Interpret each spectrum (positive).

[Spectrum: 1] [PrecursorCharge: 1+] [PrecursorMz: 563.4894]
149.1324; 69 C11H17+
152.1433; 61 C10H18N+
167.1430; 69 C11H19O+
179.1543; 123 C11H19N2+
183.1855; 458 C11H23N2+
184.1695; 1000 C11H22NO+
198.1488; 47 C11H20NO2+
201.1960; 172 C11H25N2O+
202.1803; 45 C11H24NO2+
349.3210; 160 C22H41N2O+
350.3049; 344 C22H40NO2+
362.3164; 335 C22H40N3O+
366.3479; 57 C22H44N3O+
367.3312; 182 C22H43N2O2+
384.3578; 160 C22H46N3O2+
ID: Level 4: C33H62N4O3 | [M+H]+. RT = 18.1 min

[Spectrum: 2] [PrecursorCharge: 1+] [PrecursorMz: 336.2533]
100.1118; 86 C6H14N+
180.1018; 89 C10H14NO2+
181.0858; 154 C10H13O3+
198.1123; 99 C10H16NO3+
224.1279; 57 C12H18NO3+
280.1903; 1000 C16H26NO3+
336.2531; 120 precursor
ID: Ion C20H34NO3+, likely [M+H]+ of C20H33NO3; structure open. RT = 18.2 min

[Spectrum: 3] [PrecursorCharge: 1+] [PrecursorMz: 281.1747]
57.0704; 48 C4H9+
81.0693; 41 C6H9+
95.0855; 58 C7H11+
101.0230; 136 C4H5O3+
109.1009; 72 C8H13+
123.1166; 52 C9H15+
125.0958; 93 C8H13O+
165.0909; 57 C10H13O2+
179.1063; 42 C11H15O2+
181.1586; 44 C12H21O+
207.1013; 1000 C12H15O3+
239.2002; 79
263.1637; 344 C16H23O3+
ID: Ion C16H25O4+, likely [M+H]+ of C16H24O4; structure open. RT = 18.2 min

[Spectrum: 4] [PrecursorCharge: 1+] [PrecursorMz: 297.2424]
69.0696; 199 C5H9+
95.0852; 322 C7H11+
109.1009; 1000 C8H13+
111.0802; 195 C7H11O+
111.1165; 183 C8H15+
121.1009; 267 C9H13+
123.1166; 338 C9H15+
135.1167; 221 C10H15+
137.0959; 646 C9H13O+
137.1323; 201 C10H17+
139.1116; 268 C9H15O+
149.1323; 607 C11H17+
151.1479; 192 C11H19+
193.1585; 150 C13H21O+
203.1791; 315 C15H23+
233.2261; 173 C17H29+
261.2209; 186 C18H29O+
279.2314; 689 C18H31O2+
ID: Ion C18H33O3+, likely [M+H]+ of C18H32O3; structure open. RT = 18.3 min

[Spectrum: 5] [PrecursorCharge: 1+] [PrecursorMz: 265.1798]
57.0704; 77 C4H9+
69.0696; 94 C5H9+
101.0231; 33 C4H5O3+
109.1009; 56 C8H13+
121.1010; 35 C9H13+
141.0541; 30 C7H9O3+
149.0961; 97 C10H13O+
149.1319; 29 C11H17+
153.0545; 75 C8H9O3+
163.1116; 51 C11H15O+
191.1064; 80 C12H15O2+
195.1016; 32 C11H15O3+
205.1585; 213 C14H21O+
208.1094; 30
209.1171; 671 C12H17O3+
223.1326; 29 C13H19O3+
265.1794; 1000 precursor
ID: Composition C16H25O3+; not identified further. RT = 18.4 min

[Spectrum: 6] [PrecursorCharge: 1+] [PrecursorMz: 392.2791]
100.1116; 234 C6H14N+
167.1066; 71 C10H15O2+
181.0499; 79 C9H9O4+
182.1170; 198 C10H16NO2+
191.1073; 86
193.1208; 93
209.1169; 292 C12H17O3+
219.1016; 86 C13H15O3+
236.1282; 66 C13H18NO3+
237.1115; 1000 C13H17O4+
265.1792; 370 C16H25O3+
290.2117; 65 C18H28NO2+
292.1907; 76 C17H26NO3+
293.1739; 429 C17H25O4+
318.2050; 177 C19H28NO3+
336.2160; 194 C19H30NO4+
346.2715; 118
392.2750; 184 precursor
ID: Ion C23H38NO4+, likely [M+H]+ of C23H37NO4; structure open. RT = 18.4 min

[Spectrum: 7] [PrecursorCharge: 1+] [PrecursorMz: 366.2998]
67.0540; 208 C5H7+
69.0696; 199 C5H9+
81.0696; 518 C6H9+
83.0852; 282 C6H11+
95.0852; 681 C7H11+
97.1009; 299 C7H13+
100.0390; 777 C4H6NO2+
101.0231; 92 C4H5O3+
109.1009; 539 C8H13+
111.1166; 111 C8H15+
123.1166; 269 C9H15+
137.1323; 109 C10H17+
266.2838; 695 C18H36N+
267.2869; 136
330.2786; 157 C22H36NO+
348.2891; 1000 C22H38NO2+
349.2925; 219
366.2997; 162 precursor
ID: Ion C22H40NO3+, likely [M+H]+ of C22H39NO3; structure open. Class: Fatty Acyls. RT = 18.5 min

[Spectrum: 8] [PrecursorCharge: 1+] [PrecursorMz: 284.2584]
85.1008; 124 C6H13+
95.0852; 54 C7H11+
113.0957; 154 C7H13O+
256.2629; 1000 C16H34NO+
284.2592; 72 precursor
ID: Composition C17H34NO2+; not identified further. RT = 18.6 min

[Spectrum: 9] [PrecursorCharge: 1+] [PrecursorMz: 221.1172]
137.0597; 90 C8H9O2+
161.0961; 46 C11H13O+
165.0545; 875 C9H9O3+
179.1066; 1000 C11H15O2+
193.1222; 70 C12H17O2+
203.1065; 64 C13H15O2+
221.1169; 711 precursor
ID: Composition C13H17O3+; not identified further. RT = 18.6 min

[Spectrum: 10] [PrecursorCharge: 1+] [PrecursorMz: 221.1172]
137.0597; 86 C8H9O2+
161.0961; 52 C11H13O+
165.0546; 853 C9H9O3+
175.1117; 41 C12H15O+
179.1066; 1000 C11H15O2+
193.1222; 62 C12H17O2+
203.1066; 68 C13H15O2+
221.1170; 693 precursor
ID: Composition C13H17O3+; not identified further. RT = 18.6 min

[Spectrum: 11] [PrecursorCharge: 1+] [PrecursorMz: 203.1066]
161.0959; 916 C11H13O+
175.1115; 183 C12H15O+
203.1063; 1000 precursor
ID: Composition C13H15O2+; not identified further. RT = 18.6 min

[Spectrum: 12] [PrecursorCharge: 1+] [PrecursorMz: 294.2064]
69.0695; 280 C5H9+
81.0695; 406 C6H9+
83.0852; 523 C6H11+
95.0851; 626 C7H11+
97.1008; 531 C7H13+
109.1008; 651 C8H13+
111.1166; 285 C8H15+
123.1165; 403 C9H15+
137.1321; 258 C10H17+
151.1476; 189 C11H19+
161.0958; 580 C11H13O+
165.0544; 205 C9H9O3+
175.1108; 138 C12H15O+
203.1065; 517
221.1167; 1000 C13H17O3+
238.1444; 139
249.2576; 128
276.2669; 147
ID: Composition C17H28NO3+; not identified further. RT = 18.6 min

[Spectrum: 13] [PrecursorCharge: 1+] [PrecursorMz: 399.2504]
55.0539; 309 C4H7+
57.0696; 878 C4H9+
58.0730; 50
59.0489; 82 C3H7O+
83.0852; 632 C6H11+
84.0883; 40
98.9839; 696 H4O4P+
101.0958; 851 C6H13O+
102.0991; 57
124.9996; 258 C2H6O4P+
143.0102; 658 C2H8O5P+
199.0727; 1000 C6H16O5P+
200.0760; 71
ID: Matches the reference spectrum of Tri(butoxyethyl)phosphate. Formula C18H39O7P, ion [M+H]+, structure CCCCOCCOP(=O)(OCCOCCCC)OCCOCCCC. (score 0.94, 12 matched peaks). RT = 18.8 min

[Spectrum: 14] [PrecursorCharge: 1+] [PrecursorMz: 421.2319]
141.0885; 59 C6H14NaO2+
146.9816; 1000 C2H5NaO4P+
203.0441; 170 C6H13NaO4P+
221.0547; 451 C6H15NaO5P+
321.1432; 829 C12H27NaO6P+
322.1466; 92
421.2317; 393 precursor
ID: Ion C18H39NaO7P+, likely [M+Na]+ of C18H39O7P; structure open. Class: Organic phosphoric acids and derivatives. RT = 18.8 min.
Candidates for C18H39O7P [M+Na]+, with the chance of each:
Tri(butoxyethyl)phosphate, CCCCOCCOP(=O)(OCCOCCCC)OCCOCCCC, p=17%
something else, p=83%

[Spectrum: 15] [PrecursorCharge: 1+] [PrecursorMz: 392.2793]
100.1118; 297 C6H14N+
167.1066; 178 C10H15O2+
182.1174; 110 C10H16NO2+
209.1171; 85 C12H17O3+
237.1120; 315 C13H17O4+
265.1795; 784 C16H25O3+
266.1830; 114
266.2113; 53 C16H28NO2+
292.1906; 43 C17H26NO3+
293.1743; 1000 C17H25O4+
294.1779; 159
392.2794; 67 precursor
ID: Ion C23H38NO4+, likely [M+H]+ of C23H37NO4; structure open. RT = 18.9 min

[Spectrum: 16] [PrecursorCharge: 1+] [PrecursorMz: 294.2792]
67.0539; 127 C5H7+
69.0696; 419 C5H9+
81.0696; 629 C6H9+
83.0852; 673 C6H11+
95.0853; 1000 C7H11+
97.1009; 770 C7H13+
109.1009; 912 C8H13+
111.1166; 408 C8H15+
123.1166; 668 C9H15+
137.1324; 404 C10H17+
142.1227; 138 C8H16NO+
151.1478; 196 C11H19+
156.1381; 128 C9H18NO+
165.1637; 131 C12H21+
184.1692; 130 C11H22NO+
249.2571; 244 C18H33+
276.2684; 167 C19H34N+
294.2799; 641 precursor
ID: Ion C19H36NO+, likely [M+H]+ of C19H35NO; structure open. RT = 18.9 min

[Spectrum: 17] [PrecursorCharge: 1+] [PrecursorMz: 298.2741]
57.0696; 191 C4H9+
67.0540; 147 C5H7+
69.0696; 215 C5H9+
71.0853; 440 C5H11+
81.0696; 505 C6H9+
83.0853; 332 C6H11+
95.0853; 353 C7H11+
97.1009; 417 C7H13+
107.0853; 236 C8H11+
109.1010; 322 C8H13+
111.1166; 199 C8H15+
123.1167; 523 C9H15+
133.1011; 170 C10H13+
141.1273; 1000 C9H17O+
147.1169; 132 C11H15+
245.2260; 233 C18H29+
253.2525; 246 C17H33O+
256.2631; 227 C16H34NO+
ID: Composition C18H36NO2+; not identified further. Class: Fatty Acyls. RT = 18.9 min

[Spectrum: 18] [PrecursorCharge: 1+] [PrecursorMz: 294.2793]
67.0540; 148 C5H7+
69.0696; 312 C5H9+
81.0697; 611 C6H9+
83.0853; 549 C6H11+
95.0853; 1000 C7H11+
97.1010; 676 C7H13+
109.1010; 946 C8H13+
111.1167; 367 C8H15+
112.0755; 121 C6H10NO+
123.1167; 647 C9H15+
137.1324; 365 C10H17+
151.1481; 211 C11H19+
165.1637; 144 C12H21+
179.1793; 107 C13H23+
193.1951; 109 C14H25+
249.2574; 212 C18H33+
276.2683; 164 C19H34N+
294.2789; 801 precursor
ID: Ion C19H36NO+, likely [M+H]+ of C19H35NO; structure open. RT = 18.9 min

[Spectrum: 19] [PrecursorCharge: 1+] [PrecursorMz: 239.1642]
127.0752; 470 C7H11O2+
165.0909; 388 C10H13O2+
211.1691; 134 C13H23O2+
221.1533; 1000 C14H21O2+
239.1637; 449 precursor
ID: Ion C14H23O3+, likely [M+H]+ of C14H22O3; structure open. RT = 18.9 min

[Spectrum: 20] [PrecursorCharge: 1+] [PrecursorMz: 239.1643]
127.0751; 447 C7H11O2+
165.0908; 366 C10H13O2+
183.1006; 41 C10H15O3+
193.1223; 76 C12H17O2+
211.1690; 128 C13H23O2+
221.1191; 80
221.1532; 1000 C14H21O2+
239.1629; 514 precursor
ID: Ion C14H23O3+, likely [M+H]+ of C14H22O3; structure open. RT = 19.0 min

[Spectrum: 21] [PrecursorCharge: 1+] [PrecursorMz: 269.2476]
69.0696; 468 C5H9+
81.0696; 148 C6H9+
83.0852; 287 C6H11+
95.0852; 336 C7H11+
97.1009; 225 C7H13+
107.0852; 174 C8H11+
109.1009; 1000 C8H13+
111.1166; 241 C8H15+
121.1010; 249 C9H13+
123.1166; 834 C9H15+
127.1116; 190 C8H15O+
135.1167; 236 C10H15+
137.1323; 431 C10H17+
149.1323; 324
151.1479; 205 C11H19+
163.1480; 226
177.1636; 137
191.1792; 276 C14H23+
ID: Ion C17H33O2+, likely [M+H]+ of C17H32O2; structure open. RT = 19.0 min.
Candidates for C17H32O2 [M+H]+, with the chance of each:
CC(O)CC1C(C)(O)CCC2C(C)(C)CCCC21C, p=16%
something else, p=84%

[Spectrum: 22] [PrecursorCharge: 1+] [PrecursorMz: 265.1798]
57.0703; 26 C4H9+
69.0701; 11 C5H9+
95.0852; 16 C7H11+
109.1008; 18 C8H13+
121.1010; 16 C9H13+
123.0786; 12
123.1164; 13 C9H15+
135.0435; 19 C8H7O2+
149.0965; 12 C10H13O+
149.1326; 11 C11H17+
153.0543; 35 C8H9O3+
163.1110; 15 C11H15O+
191.1064; 100 C12H15O2+
205.1578; 13 C14H21O+
209.1169; 203 C12H17O3+
219.1748; 12 C15H23O+
247.1686; 103 C16H23O2+
265.1793; 1000 precursor
ID: Composition C16H25O3+; not identified further. RT = 19.1 min

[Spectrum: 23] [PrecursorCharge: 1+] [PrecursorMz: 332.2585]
57.0703; 9 C4H9+
83.0854; 21 C6H11+
177.0908; 5 C11H13O2+
194.1176; 61 C11H16NO2+
195.1209; 6
233.1537; 78 C15H21O2+
234.1572; 10
250.1802; 101 C15H24NO2+
251.1837; 14
276.1959; 117 C17H26NO2+
277.1995; 18
332.2582; 1000 precursor
ID: Ion C21H34NO2+, likely [M+H]+ of C21H33NO2; structure open. Class: Benzene and substituted derivatives. RT = 19.2 min.
Candidates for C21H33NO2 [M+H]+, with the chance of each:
3,5-ditert-butyl-N-cyclohexyl-4-hydroxybenzamide, CC(C)(C)c1cc(C(=O)NC2CCCCC2)cc(C(C)(C)C)c1O, p=43%
CC(C)(C)c1cc(C2=NC(C(C)(C)C)CO2)c(O)c(C(C)(C)C)c1, p=3%
something else, p=54%

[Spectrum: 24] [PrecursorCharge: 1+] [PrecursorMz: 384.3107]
57.0702; 143 C4H9+
67.0538; 128 C5H7+
69.0696; 242 C5H9+
71.0852; 369 C5H11+
81.0696; 487 C6H9+
83.0853; 297 C6H11+
95.0852; 423 C7H11+
97.1010; 241 C7H13+
100.0390; 494 C4H6NO2+
109.1010; 318 C8H13+
111.1165; 171 C8H15+
123.1166; 541 C9H15+
137.1325; 173 C10H17+
141.1273; 857 C9H17O+
249.2572; 167 C18H33+
267.2679; 263 C18H35O+
284.2944; 870 C18H38NO+
366.2994; 1000 C22H40NO3+
ID: Composition C22H42NO4+; not identified further. RT = 19.3 min

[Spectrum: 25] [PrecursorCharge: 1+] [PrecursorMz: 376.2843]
85.0282; 175 C4H5O2+
100.1119; 896 C6H14N+
175.1118; 196 C12H15O+
179.1067; 177 C11H15O2+
193.1223; 390 C12H17O2+
199.1481; 141 C15H19+
203.1067; 263 C13H15O2+
207.1016; 145 C12H15O3+
209.1172; 733 C12H17O3+
217.1222; 149 C14H17O2+
221.1172; 1000 C13H17O3+
231.1743; 255 C16H23O+
249.1849; 247 C16H25O2+
259.1692; 443 C17H23O2+
277.1797; 974 C17H25O3+
278.1831; 168
294.2061; 160 C17H28NO3+
376.2861; 197 precursor
ID: Composition C23H38NO3+; not identified further. RT = 19.4 min

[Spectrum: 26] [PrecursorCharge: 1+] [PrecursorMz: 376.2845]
85.0282; 73 C4H5O2+
100.0391; 74 C4H6NO2+
100.1118; 218 C6H14N+
175.1116; 43 C12H15O+
182.1175; 212 C10H16NO2+
193.1222; 104 C12H17O2+
203.1065; 42 C13H15O2+
209.1171; 69 C12H17O3+
221.1170; 1000 C13H17O3+
222.1204; 123
259.1692; 51 C17H23O2+
277.1796; 132 C17H25O3+
320.2218; 48 C19H30NO3+
ID: Composition C23H38NO3+; not identified further. RT = 19.4 min

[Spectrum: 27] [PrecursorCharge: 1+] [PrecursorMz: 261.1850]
57.0697; 46 C4H9+
131.0491; 9 C9H7O+
145.1012; 14 C11H13+
149.0596; 14 C9H9O2+
159.1169; 10 C12H15+
163.0758; 8 C10H11O2+
163.1117; 39 C11H15O+
169.1012; 17
177.1275; 16 C12H17O+
187.1117; 16 C13H15O+
205.1223; 144 C13H17O2+
206.1254; 12
219.1743; 68 C15H23O+
220.1781; 6
261.1847; 1000 precursor
ID: Ion C17H25O2+, likely [M+H]+ of C17H24O2; structure open. RT = 19.6 min

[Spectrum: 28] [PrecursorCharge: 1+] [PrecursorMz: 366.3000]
67.0539; 168 C5H7+
69.0696; 175 C5H9+
81.0696; 442 C6H9+
83.0852; 277 C6H11+
95.0852; 614 C7H11+
97.1009; 272 C7H13+
100.0390; 695 C4H6NO2+
109.1009; 499 C8H13+
123.1165; 235 C9H15+
137.1322; 111 C10H17+
183.1852; 132
184.1693; 213 C11H22NO+
266.2837; 674 C18H36N+
267.2869; 98
330.2784; 170 C22H36NO+
348.2890; 1000 C22H38NO2+
349.2907; 182
366.2996; 172 precursor
ID: Ion C22H40NO3+, likely [M+H]+ of C22H39NO3; structure open. Class: Fatty Acyls. RT = 20.0 min

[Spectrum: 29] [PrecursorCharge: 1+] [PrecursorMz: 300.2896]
57.0701; 52 C4H9+
62.0598; 1000 C2H8NO+
71.0852; 152 C5H11+
81.0698; 81 C6H9+
83.0850; 70 C6H11+
85.1007; 133 C6H13+
95.0852; 163 C7H11+
109.1015; 83 C8H13+
282.2781; 272 C18H36NO+
283.2628; 600 C18H35O2+
300.2900; 60 precursor
ID: C18H37NO2, seen as [M+H]+. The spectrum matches Palmitoylethanolamide, CCCCCCCCCCCCCCCC(=O)NCCO (MSI level 2). Shorthand NAE 16:0. Chain, branch and double-bond positions are not determined. RT = 20.0 min

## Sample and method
Acquired on: LTQ Orbitrap Elite
Run type: blank
Data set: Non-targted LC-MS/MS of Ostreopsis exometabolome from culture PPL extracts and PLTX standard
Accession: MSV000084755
